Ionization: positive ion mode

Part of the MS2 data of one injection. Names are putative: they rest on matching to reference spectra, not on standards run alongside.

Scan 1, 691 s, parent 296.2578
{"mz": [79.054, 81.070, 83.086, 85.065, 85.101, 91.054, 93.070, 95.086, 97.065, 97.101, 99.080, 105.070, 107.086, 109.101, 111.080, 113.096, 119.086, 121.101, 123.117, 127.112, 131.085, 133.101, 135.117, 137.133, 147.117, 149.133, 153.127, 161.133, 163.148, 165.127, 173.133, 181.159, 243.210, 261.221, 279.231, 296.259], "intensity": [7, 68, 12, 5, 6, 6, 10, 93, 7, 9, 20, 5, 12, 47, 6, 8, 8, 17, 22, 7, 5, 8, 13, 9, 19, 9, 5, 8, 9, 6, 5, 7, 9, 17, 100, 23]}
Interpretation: Composition C18H34NO2+; not identified further. Estimated probability 1.00.
Peak assignments: 79.054 C6H7+; 81.070 C6H9+; 83.086 C6H11+; 85.065 C5H9O+; 85.101 C6H13+; 91.054 C7H7+; 93.070 C7H9+; 95.086 C7H11+; 97.065 C6H9O+; 97.101 C7H13+; 99.080 C6H11O+; 105.070 C8H9+; 107.086 C8H11+; 109.101 C8H13+; 111.080 C7H11O+; 113.096 C7H13O+; 119.086 C9H11+; 121.101 C9H13+; 123.117 C9H15+; 127.112 C8H15O+; 131.085 C10H11+; 133.101 C10H13+; 135.117 C10H15+; 137.133 C10H17+; 147.117 C11H15+; 149.133 C11H17+; 153.127 C10H17O+; 161.133 C12H17+; 163.148 C12H19+; 165.127 C11H17O+; 181.159 C12H21O+; 243.210 C18H27+ (2 H2O + NH3 lost); 261.221 C18H29O+ (H2O + NH3 lost); 279.231 C18H31O2+ (NH3 lost); 296.259 precursor

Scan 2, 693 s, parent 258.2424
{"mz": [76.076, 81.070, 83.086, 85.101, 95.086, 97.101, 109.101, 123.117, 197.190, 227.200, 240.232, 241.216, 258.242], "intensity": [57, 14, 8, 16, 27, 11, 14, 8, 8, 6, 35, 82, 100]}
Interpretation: [M+H]+ of C15H31NO2. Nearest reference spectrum Lauric isopropanolamide, CCCCCCCCCCCC(=O)NCC(C)O; the fit is partial, so an isomer is as likely. The spectrum does not place double bonds or branches.
Peak assignments: 76.076 C3H10NO+; 81.070 C6H9+; 83.086 C6H11+; 85.101 C6H13+; 95.086 C7H11+; 97.101 C7H13+; 109.101 C8H13+; 123.117 C9H15+; 240.232 C15H30NO+ (H2O lost); 241.216 C15H29O2+ (NH3 lost); 258.242 precursor

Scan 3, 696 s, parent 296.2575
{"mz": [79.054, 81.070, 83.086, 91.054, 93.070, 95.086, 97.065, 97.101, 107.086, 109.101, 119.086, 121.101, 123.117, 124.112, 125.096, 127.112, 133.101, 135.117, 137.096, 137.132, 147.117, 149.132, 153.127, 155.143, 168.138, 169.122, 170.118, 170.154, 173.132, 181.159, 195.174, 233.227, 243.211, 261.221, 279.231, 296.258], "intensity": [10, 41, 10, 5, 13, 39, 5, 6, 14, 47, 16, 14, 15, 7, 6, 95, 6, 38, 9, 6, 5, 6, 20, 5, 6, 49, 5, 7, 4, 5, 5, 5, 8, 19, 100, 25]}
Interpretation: Composition C18H34NO2+; not identified further. Estimated probability 0.98.
Peak assignments: 79.054 C6H7+; 81.070 C6H9+; 83.086 C6H11+; 91.054 C7H7+; 93.070 C7H9+; 95.086 C7H11+; 97.065 C6H9O+; 97.101 C7H13+; 107.086 C8H11+; 109.101 C8H13+; 119.086 C9H11+; 121.101 C9H13+; 123.117 C9H15+; 124.112 C8H14N+; 125.096 C8H13O+; 127.112 C8H15O+; 133.101 C10H13+; 135.117 C10H15+; 137.096 C9H13O+; 137.132 C10H17+; 147.117 C11H15+; 149.132 C11H17+; 153.127 C10H17O+; 155.143 C10H19O+; 168.138 C10H18NO+; 169.122 C10H17O2+; 170.118 C9H16NO2+; 170.154 C10H20NO+; 181.159 C12H21O+; 195.174 C13H23O+; 233.227 C17H29+ (CH5NO2 lost); 243.211 C18H27+ (2 H2O + NH3 lost); 261.221 C18H29O+ (H2O + NH3 lost); 279.231 C18H31O2+ (NH3 lost); 296.258 precursor

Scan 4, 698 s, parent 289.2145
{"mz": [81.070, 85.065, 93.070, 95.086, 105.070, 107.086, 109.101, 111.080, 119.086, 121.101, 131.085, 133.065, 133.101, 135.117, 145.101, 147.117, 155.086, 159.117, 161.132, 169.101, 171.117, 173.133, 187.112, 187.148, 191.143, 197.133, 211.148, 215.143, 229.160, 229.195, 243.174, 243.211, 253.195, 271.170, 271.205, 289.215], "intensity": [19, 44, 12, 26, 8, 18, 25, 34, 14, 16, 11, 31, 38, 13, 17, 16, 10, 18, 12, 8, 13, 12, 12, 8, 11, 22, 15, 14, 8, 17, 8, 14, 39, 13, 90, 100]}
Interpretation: Composition C19H29O2+; not identified further. Estimated probability 1.00.
Peak assignments: 81.070 C6H9+; 85.065 C5H9O+; 93.070 C7H9+; 95.086 C7H11+; 105.070 C8H9+; 107.086 C8H11+; 109.101 C8H13+; 111.080 C7H11O+; 119.086 C9H11+; 121.101 C9H13+; 131.085 C10H11+; 133.065 C9H9O+; 133.101 C10H13+; 135.117 C10H15+; 145.101 C11H13+; 147.117 C11H15+; 155.086 C12H11+; 159.117 C12H15+; 161.132 C12H17+; 171.117 C13H15+; 173.133 C13H17+; 187.112 C13H15O+; 187.148 C14H19+; 191.143 C13H19O+ (C6H10O lost); 211.148 C16H19+ (C3H10O2 lost); 215.143 C15H19O+ (C4H10O lost); 229.160 C16H21O+ (C3H8O lost); 229.195 C17H25+ (C2H4O2 lost); 243.174 C17H23O+ (C2H6O lost); 243.211 C18H27+ (CH2O2 lost); 253.195 C19H25+ (2 H2O lost); 271.205 C19H27O+ (H2O lost); 289.215 precursor

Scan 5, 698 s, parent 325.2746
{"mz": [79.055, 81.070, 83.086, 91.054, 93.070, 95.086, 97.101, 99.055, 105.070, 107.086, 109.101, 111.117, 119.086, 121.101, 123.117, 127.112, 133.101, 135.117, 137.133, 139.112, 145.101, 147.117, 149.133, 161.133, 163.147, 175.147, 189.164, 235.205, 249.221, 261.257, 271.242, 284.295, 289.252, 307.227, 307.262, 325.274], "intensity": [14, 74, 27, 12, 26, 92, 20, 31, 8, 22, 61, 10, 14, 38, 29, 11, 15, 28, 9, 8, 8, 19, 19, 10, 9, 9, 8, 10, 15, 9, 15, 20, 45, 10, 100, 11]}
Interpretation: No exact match. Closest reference: FA 20:2 ([M+H]+ 309.2788), shifted by +15.9949 (+O). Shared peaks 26, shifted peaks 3. Formula C20H36O3, [M+H]+. Likely change: an extra oxygen (hydroxylated or oxidized form). Treat the relationship as a lead only.
Peak assignments: 79.055 C6H7+; 81.070 C6H9+; 83.086 C6H11+; 91.054 C7H7+; 93.070 C7H9+; 95.086 C7H11+; 97.101 C7H13+; 105.070 C8H9+; 107.086 C8H11+; 109.101 C8H13+; 111.117 C8H15+; 119.086 C9H11+; 121.101 C9H13+; 123.117 C9H15+; 127.112 C8H15O+; 133.101 C10H13+; 135.117 C10H15+; 137.133 C10H17+; 139.112 C9H15O+; 147.117 C11H15+; 149.133 C11H17+; 161.133 C12H17+; 163.147 C12H19+; 175.147 C13H19+; 289.252 C20H33O+ (2 H2O lost); 307.262 C20H35O2+ (H2O lost); 325.274 precursor

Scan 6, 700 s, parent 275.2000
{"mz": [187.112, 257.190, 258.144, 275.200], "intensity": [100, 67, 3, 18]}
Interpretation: Composition C18H27O2+; not identified further. Estimated probability 0.99.
Peak assignments: 187.112 C13H15O+ (C5H12O lost); 257.190 C18H25O+ (H2O lost); 275.200 precursor

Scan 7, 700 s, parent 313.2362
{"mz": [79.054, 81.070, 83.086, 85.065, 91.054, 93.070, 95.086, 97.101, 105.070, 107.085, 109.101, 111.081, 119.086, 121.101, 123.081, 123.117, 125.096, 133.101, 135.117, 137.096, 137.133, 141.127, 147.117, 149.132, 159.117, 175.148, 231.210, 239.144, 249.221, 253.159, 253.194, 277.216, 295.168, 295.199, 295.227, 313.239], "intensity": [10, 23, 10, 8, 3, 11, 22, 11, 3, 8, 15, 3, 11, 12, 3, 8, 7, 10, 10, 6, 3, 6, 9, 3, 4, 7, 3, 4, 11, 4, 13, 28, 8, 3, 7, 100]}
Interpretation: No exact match. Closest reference: 8-hydroxy-8-(3-octyloxiran-2-yl)octanoic acid, CCCCCCCCC1OC1C(O)CCCCCCC(=O)O ([M+H]+ 315.2530), shifted by -2.0157 (-H2). (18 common, 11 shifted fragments) That gives C18H32O4 ([M+H]+). The scaffold is a hypothesis.
Peak assignments: 79.054 C6H7+; 81.070 C6H9+; 83.086 C6H11+; 85.065 C5H9O+; 91.054 C7H7+; 93.070 C7H9+; 95.086 C7H11+; 97.101 C7H13+; 105.070 C8H9+; 107.085 C8H11+; 109.101 C8H13+; 111.081 C7H11O+; 119.086 C9H11+; 121.101 C9H13+; 123.081 C8H11O+; 123.117 C9H15+; 133.101 C10H13+; 135.117 C10H15+; 137.096 C9H13O+; 137.133 C10H17+; 141.127 C9H17O+; 147.117 C11H15+; 149.132 C11H17+; 159.117 C12H15+; 231.210 C17H27+ (CH6O4 lost); 249.221 C17H29O+ (CH2O2 + H2O lost); 277.216 C18H29O2+ (2 H2O lost); 313.239 precursor

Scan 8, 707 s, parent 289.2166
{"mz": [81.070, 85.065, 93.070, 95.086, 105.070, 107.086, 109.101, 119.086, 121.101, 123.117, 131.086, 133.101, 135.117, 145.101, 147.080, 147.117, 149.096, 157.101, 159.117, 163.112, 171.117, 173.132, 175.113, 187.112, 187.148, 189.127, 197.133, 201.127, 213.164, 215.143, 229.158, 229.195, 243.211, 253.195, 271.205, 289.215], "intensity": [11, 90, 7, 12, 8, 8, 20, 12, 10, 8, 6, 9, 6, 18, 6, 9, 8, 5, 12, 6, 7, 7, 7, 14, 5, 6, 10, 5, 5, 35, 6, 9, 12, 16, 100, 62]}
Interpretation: Composition C19H29O2+; not identified further. Estimated probability 1.00.
Peak assignments: 81.070 C6H9+; 85.065 C5H9O+; 93.070 C7H9+; 95.086 C7H11+; 105.070 C8H9+; 107.086 C8H11+; 109.101 C8H13+; 119.086 C9H11+; 121.101 C9H13+; 123.117 C9H15+; 131.086 C10H11+; 133.101 C10H13+; 135.117 C10H15+; 145.101 C11H13+; 147.080 C10H11O+; 147.117 C11H15+; 149.096 C10H13O+; 157.101 C12H13+; 159.117 C12H15+; 163.112 C11H15O+; 171.117 C13H15+; 173.132 C13H17+; 175.113 C12H15O+; 187.112 C13H15O+; 187.148 C14H19+; 189.127 C13H17O+; 201.127 C14H17O+ (C5H12O lost); 213.164 C16H21+ (C3H8O2 lost); 215.143 C15H19O+ (C4H10O lost); 229.158 C16H21O+ (C3H8O lost); 229.195 C17H25+ (C2H4O2 lost); 243.211 C18H27+ (CH2O2 lost); 253.195 C19H25+ (2 H2O lost); 271.205 C19H27O+ (H2O lost); 289.215 precursor

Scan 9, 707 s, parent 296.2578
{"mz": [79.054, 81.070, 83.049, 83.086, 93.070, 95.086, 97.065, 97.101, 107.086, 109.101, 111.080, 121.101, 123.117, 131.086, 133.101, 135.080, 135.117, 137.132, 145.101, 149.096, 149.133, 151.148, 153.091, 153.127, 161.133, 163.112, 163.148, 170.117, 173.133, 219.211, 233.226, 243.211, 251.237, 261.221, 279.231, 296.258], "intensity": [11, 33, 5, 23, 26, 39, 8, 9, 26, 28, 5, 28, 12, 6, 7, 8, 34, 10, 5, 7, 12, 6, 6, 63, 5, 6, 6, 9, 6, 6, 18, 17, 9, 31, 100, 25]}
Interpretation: Composition C18H34NO2+; not identified further. Estimated probability 1.00.
Peak assignments: 79.054 C6H7+; 81.070 C6H9+; 83.049 C5H7O+; 83.086 C6H11+; 93.070 C7H9+; 95.086 C7H11+; 97.065 C6H9O+; 97.101 C7H13+; 107.086 C8H11+; 109.101 C8H13+; 111.080 C7H11O+; 121.101 C9H13+; 123.117 C9H15+; 131.086 C10H11+; 133.101 C10H13+; 135.080 C9H11O+; 135.117 C10H15+; 137.132 C10H17+; 145.101 C11H13+; 149.096 C10H13O+; 149.133 C11H17+; 151.148 C11H19+; 153.091 C9H13O2+; 153.127 C10H17O+; 161.133 C12H17+; 163.148 C12H19+; 170.117 C9H16NO2+; 219.211 C16H27+ (C2H7NO2 lost); 233.226 C17H29+ (CH5NO2 lost); 243.211 C18H27+ (2 H2O + NH3 lost); 251.237 C17H31O+ (CH3NO lost); 261.221 C18H29O+ (H2O + NH3 lost); 279.231 C18H31O2+ (NH3 lost); 296.258 precursor

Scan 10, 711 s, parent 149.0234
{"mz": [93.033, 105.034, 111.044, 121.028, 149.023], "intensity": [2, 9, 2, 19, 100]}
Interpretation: Composition C8H5O3+; not identified further. Estimated probability 1.00.
Peak assignments: 93.033 C6H5O+ (C2O2 lost); 105.034 C7H5O+ (CO2 lost); 121.028 C7H5O2+ (CO lost); 149.023 precursor

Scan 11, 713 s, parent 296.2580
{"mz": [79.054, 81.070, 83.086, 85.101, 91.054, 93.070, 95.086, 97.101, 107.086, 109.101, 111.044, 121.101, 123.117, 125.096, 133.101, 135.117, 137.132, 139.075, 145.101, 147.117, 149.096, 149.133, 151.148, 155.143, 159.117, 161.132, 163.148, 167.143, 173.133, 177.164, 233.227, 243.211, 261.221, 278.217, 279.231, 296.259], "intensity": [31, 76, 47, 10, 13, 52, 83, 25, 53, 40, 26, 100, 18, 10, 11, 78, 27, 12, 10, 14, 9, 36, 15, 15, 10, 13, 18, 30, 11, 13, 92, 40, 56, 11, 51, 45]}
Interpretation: Composition C18H34NO2+; not identified further. Estimated probability 0.98.
Peak assignments: 79.054 C6H7+; 81.070 C6H9+; 83.086 C6H11+; 85.101 C6H13+; 91.054 C7H7+; 93.070 C7H9+; 95.086 C7H11+; 97.101 C7H13+; 107.086 C8H11+; 109.101 C8H13+; 111.044 C6H7O2+; 121.101 C9H13+; 123.117 C9H15+; 125.096 C8H13O+; 133.101 C10H13+; 135.117 C10H15+; 137.132 C10H17+; 139.075 C8H11O2+; 145.101 C11H13+; 147.117 C11H15+; 149.096 C10H13O+; 149.133 C11H17+; 151.148 C11H19+; 155.143 C10H19O+; 159.117 C12H15+; 161.132 C12H17+; 163.148 C12H19+; 167.143 C11H19O+; 177.164 C13H21+; 233.227 C17H29+ (CH5NO2 lost); 243.211 C18H27+ (2 H2O + NH3 lost); 261.221 C18H29O+ (H2O + NH3 lost); 279.231 C18H31O2+ (NH3 lost); 296.259 precursor

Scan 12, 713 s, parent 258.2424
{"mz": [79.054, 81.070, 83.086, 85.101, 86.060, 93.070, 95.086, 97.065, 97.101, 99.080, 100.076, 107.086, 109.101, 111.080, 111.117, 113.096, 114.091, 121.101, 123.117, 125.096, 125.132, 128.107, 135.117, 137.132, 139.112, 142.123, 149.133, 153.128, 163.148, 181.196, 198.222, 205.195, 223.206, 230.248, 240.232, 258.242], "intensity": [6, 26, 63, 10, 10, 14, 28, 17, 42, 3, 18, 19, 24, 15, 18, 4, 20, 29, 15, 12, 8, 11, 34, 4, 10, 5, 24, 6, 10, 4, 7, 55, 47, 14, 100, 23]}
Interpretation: Composition C15H32NO2+; not identified further. Estimated probability 1.00.
Peak assignments: 79.054 C6H7+; 81.070 C6H9+; 83.086 C6H11+; 85.101 C6H13+; 86.060 C4H8NO+; 93.070 C7H9+; 95.086 C7H11+; 97.065 C6H9O+; 97.101 C7H13+; 100.076 C5H10NO+; 107.086 C8H11+; 109.101 C8H13+; 111.080 C7H11O+; 111.117 C8H15+; 114.091 C6H12NO+; 121.101 C9H13+; 123.117 C9H15+; 125.096 C8H13O+; 125.132 C9H17+; 128.107 C7H14NO+; 135.117 C10H15+; 137.132 C10H17+; 139.112 C9H15O+; 142.123 C8H16NO+; 163.148 C12H19+ (C3H13NO2 lost); 198.222 C13H28N+ (C2H4O2 lost); 205.195 C15H25+ (2 H2O + NH3 lost); 223.206 C15H27O+ (H2O + NH3 lost); 230.248 C14H32NO+ (CO lost); 240.232 C15H30NO+ (H2O lost); 258.242 precursor

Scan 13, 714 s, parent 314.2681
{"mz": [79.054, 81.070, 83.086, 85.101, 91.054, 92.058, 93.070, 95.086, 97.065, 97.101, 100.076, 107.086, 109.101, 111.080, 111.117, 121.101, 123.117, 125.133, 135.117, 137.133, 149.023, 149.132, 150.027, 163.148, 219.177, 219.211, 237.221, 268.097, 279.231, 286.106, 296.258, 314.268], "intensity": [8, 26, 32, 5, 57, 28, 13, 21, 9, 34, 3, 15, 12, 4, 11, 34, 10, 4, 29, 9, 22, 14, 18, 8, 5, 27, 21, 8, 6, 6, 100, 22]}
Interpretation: Composition C18H36NO3+; not identified further. Estimated probability 1.00.
Peak assignments: 79.054 C6H7+; 81.070 C6H9+; 83.086 C6H11+; 85.101 C6H13+; 91.054 C7H7+; 93.070 C7H9+; 95.086 C7H11+; 97.065 C6H9O+; 97.101 C7H13+; 107.086 C8H11+; 109.101 C8H13+; 111.080 C7H11O+; 111.117 C8H15+; 121.101 C9H13+; 123.117 C9H15+; 135.117 C10H15+; 137.133 C10H17+; 149.132 C11H17+; 163.148 C12H19+; 219.211 C16H27+ (C2H9NO3 lost); 237.221 C16H29O+ (C2H7NO2 lost); 279.231 C18H31O2+ (H2O + NH3 lost); 296.258 C18H34NO2+ (H2O lost); 314.268 precursor
Candidates for C18H32O3 [M+NH4]+, with the chance of each: acetyl (Z)-hexadec-9-enoate, CCCCCCC=CCCCCCCCC(=O)OC(C)=O: 0.20; none of these: 0.80

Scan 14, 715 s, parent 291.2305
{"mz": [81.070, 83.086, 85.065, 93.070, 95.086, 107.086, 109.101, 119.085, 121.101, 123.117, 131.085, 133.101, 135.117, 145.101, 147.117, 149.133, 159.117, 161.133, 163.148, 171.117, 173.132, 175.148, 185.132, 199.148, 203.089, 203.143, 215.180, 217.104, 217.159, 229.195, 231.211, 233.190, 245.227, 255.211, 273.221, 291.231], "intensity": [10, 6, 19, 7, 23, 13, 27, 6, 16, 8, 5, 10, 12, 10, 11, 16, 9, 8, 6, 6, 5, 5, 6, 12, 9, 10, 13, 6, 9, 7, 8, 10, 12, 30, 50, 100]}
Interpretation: Composition C19H31O2+; not identified further. Estimated probability 1.00.
Peak assignments: 81.070 C6H9+; 83.086 C6H11+; 85.065 C5H9O+; 93.070 C7H9+; 95.086 C7H11+; 107.086 C8H11+; 109.101 C8H13+; 119.085 C9H11+; 121.101 C9H13+; 123.117 C9H15+; 131.085 C10H11+; 133.101 C10H13+; 135.117 C10H15+; 145.101 C11H13+; 147.117 C11H15+; 149.133 C11H17+; 159.117 C12H15+; 161.133 C12H17+; 163.148 C12H19+; 173.132 C13H17+; 175.148 C13H19+; 203.143 C14H19O+ (C5H12O lost); 215.180 C16H23+ (C3H8O2 lost); 217.159 C15H21O+ (C4H10O lost); 229.195 C17H25+ (C2H6O2 lost); 231.211 C17H27+ (C2H4O2 lost); 233.190 C16H25O+ (C3H6O lost); 245.227 C18H29+ (CH2O2 lost); 255.211 C19H27+ (2 H2O lost); 273.221 C19H29O+ (H2O lost); 291.231 precursor
Candidates for C19H30O2 [M+H]+, with the chance of each: Androsterone, CC12CCC3C(CCC4CC(O)CCC43C)C1CCC2=O: 0.10; none of these: 0.90

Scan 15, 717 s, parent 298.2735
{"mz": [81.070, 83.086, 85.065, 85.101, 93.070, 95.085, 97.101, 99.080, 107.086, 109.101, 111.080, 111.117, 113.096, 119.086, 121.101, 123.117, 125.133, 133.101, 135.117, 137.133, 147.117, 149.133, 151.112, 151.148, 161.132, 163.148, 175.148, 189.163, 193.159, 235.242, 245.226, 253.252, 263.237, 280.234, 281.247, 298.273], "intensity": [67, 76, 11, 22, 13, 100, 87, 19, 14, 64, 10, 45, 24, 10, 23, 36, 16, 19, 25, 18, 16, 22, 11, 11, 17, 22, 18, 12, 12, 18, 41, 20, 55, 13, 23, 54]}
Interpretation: Composition C18H36NO2+; not identified further. Estimated probability 1.00.
Peak assignments: 81.070 C6H9+; 83.086 C6H11+; 85.065 C5H9O+; 85.101 C6H13+; 93.070 C7H9+; 95.085 C7H11+; 97.101 C7H13+; 99.080 C6H11O+; 107.086 C8H11+; 109.101 C8H13+; 111.080 C7H11O+; 111.117 C8H15+; 113.096 C7H13O+; 119.086 C9H11+; 121.101 C9H13+; 123.117 C9H15+; 125.133 C9H17+; 133.101 C10H13+; 135.117 C10H15+; 137.133 C10H17+; 147.117 C11H15+; 149.133 C11H17+; 151.112 C10H15O+; 151.148 C11H19+; 161.132 C12H17+; 163.148 C12H19+; 235.242 C17H31+ (CH5NO2 lost); 245.226 C18H29+ (2 H2O + NH3 lost); 253.252 C17H33O+ (CH3NO lost); 263.237 C18H31O+ (H2O + NH3 lost); 281.247 C18H33O2+ (NH3 lost); 298.273 precursor

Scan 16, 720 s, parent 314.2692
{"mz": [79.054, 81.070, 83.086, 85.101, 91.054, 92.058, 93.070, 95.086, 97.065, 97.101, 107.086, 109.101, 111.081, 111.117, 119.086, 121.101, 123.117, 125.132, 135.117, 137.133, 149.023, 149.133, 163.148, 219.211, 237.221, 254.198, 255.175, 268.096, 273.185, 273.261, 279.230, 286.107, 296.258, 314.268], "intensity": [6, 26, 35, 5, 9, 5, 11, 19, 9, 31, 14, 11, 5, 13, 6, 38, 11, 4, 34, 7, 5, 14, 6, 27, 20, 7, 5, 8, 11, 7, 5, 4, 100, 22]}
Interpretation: Composition C18H36NO3+; not identified further. Estimated probability 1.00.
Peak assignments: 79.054 C6H7+; 81.070 C6H9+; 83.086 C6H11+; 85.101 C6H13+; 91.054 C7H7+; 93.070 C7H9+; 95.086 C7H11+; 97.065 C6H9O+; 97.101 C7H13+; 107.086 C8H11+; 109.101 C8H13+; 111.081 C7H11O+; 111.117 C8H15+; 119.086 C9H11+; 121.101 C9H13+; 123.117 C9H15+; 125.132 C9H17+; 135.117 C10H15+; 137.133 C10H17+; 149.133 C11H17+; 163.148 C12H19+; 219.211 C16H27+ (C2H9NO3 lost); 237.221 C16H29O+ (C2H7NO2 lost); 296.258 C18H34NO2+ (H2O lost); 314.268 precursor
Candidates for C18H32O3 [M+NH4]+, with the chance of each: acetyl (Z)-hexadec-9-enoate, CCCCCCC=CCCCCCCCC(=O)OC(C)=O: 0.20; none of these: 0.80

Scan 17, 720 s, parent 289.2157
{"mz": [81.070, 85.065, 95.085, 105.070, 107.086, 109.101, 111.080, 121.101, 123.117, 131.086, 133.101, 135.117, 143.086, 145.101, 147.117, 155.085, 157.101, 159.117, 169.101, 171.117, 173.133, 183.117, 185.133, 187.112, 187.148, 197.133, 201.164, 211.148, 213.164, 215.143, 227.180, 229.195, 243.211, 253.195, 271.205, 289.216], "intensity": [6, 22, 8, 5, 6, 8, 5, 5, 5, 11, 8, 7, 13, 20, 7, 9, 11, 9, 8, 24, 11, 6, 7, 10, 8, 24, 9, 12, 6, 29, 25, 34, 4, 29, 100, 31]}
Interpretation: Composition C19H29O2+; not identified further. Estimated probability 1.00.
Peak assignments: 81.070 C6H9+; 85.065 C5H9O+; 95.085 C7H11+; 105.070 C8H9+; 107.086 C8H11+; 109.101 C8H13+; 111.080 C7H11O+; 121.101 C9H13+; 123.117 C9H15+; 131.086 C10H11+; 133.101 C10H13+; 135.117 C10H15+; 143.086 C11H11+; 145.101 C11H13+; 147.117 C11H15+; 155.085 C12H11+; 157.101 C12H13+; 159.117 C12H15+; 171.117 C13H15+; 173.133 C13H17+; 185.133 C14H17+; 187.112 C13H15O+; 187.148 C14H19+; 201.164 C15H21+ (C4H8O2 lost); 211.148 C16H19+ (C3H10O2 lost); 213.164 C16H21+ (C3H8O2 lost); 215.143 C15H19O+ (C4H10O lost); 227.180 C17H23+ (C2H6O2 lost); 229.195 C17H25+ (C2H4O2 lost); 243.211 C18H27+ (CH2O2 lost); 253.195 C19H25+ (2 H2O lost); 271.205 C19H27O+ (H2O lost); 289.216 precursor

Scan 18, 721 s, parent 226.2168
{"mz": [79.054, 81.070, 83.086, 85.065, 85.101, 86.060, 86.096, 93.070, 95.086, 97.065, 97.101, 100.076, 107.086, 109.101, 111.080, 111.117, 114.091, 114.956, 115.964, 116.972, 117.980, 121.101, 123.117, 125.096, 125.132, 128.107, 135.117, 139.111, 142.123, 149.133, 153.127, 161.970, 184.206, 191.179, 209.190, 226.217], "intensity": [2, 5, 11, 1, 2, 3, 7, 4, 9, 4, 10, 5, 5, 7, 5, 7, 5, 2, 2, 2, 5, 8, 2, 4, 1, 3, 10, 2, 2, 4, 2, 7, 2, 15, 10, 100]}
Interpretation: Ion formula probably C14H28NO+. Estimated probability 0.85.
Peak assignments: 79.054 C6H7+; 81.070 C6H9+; 83.086 C6H11+; 85.065 C5H9O+; 85.101 C6H13+; 86.060 C4H8NO+; 86.096 C5H12N+; 93.070 C7H9+; 95.086 C7H11+; 97.065 C6H9O+; 97.101 C7H13+; 100.076 C5H10NO+; 107.086 C8H11+; 109.101 C8H13+; 111.080 C7H11O+; 111.117 C8H15+; 114.091 C6H12NO+; 121.101 C9H13+; 123.117 C9H15+; 125.096 C8H13O+; 125.132 C9H17+; 128.107 C7H14NO+ (C7H14 lost); 139.111 C9H15O+ (C5H13N lost); 142.123 C8H16NO+ (C6H12 lost); 149.133 C11H17+ (C3H11NO lost); 153.127 C10H17O+ (C4H11N lost); 184.206 C12H26N+ (C2H2O lost); 191.179 C14H23+ (H2O + NH3 lost); 209.190 C14H25O+ (NH3 lost); 226.217 precursor
